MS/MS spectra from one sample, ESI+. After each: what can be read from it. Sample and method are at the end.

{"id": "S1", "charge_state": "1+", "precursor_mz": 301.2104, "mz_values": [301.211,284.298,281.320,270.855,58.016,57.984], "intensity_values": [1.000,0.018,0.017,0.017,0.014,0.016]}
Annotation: No annotation. Elutes at 1336 s.

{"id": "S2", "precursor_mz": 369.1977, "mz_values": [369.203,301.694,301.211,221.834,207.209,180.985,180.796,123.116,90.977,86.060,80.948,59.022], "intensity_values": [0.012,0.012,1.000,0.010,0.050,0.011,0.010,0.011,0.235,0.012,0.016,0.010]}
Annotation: Not annotated. Elutes at 1337 s.

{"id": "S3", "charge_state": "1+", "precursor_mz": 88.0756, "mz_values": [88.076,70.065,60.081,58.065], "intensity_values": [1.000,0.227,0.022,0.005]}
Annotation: Ion C4H10NO+, likely [M+H]+ of C4H9NO; structure open. Elutes at 1343 s.
Fragment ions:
  60.081 C3H10N+ (CO lost)
  70.065 C4H8N+ (H2O lost)
  88.076 precursor
Candidates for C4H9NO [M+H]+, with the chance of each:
  0.34 2-(1-Aziridinyl)ethanol, OCCN1CC1
  0.09 3-amino-2-methylprop-2-en-1-ol, CC(=CN)CO
  0.08 (1-methylaziridin-2-yl)methanol, CN1CC1CO
  0.49 none of these

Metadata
Instrument: Q Exactive HF
Study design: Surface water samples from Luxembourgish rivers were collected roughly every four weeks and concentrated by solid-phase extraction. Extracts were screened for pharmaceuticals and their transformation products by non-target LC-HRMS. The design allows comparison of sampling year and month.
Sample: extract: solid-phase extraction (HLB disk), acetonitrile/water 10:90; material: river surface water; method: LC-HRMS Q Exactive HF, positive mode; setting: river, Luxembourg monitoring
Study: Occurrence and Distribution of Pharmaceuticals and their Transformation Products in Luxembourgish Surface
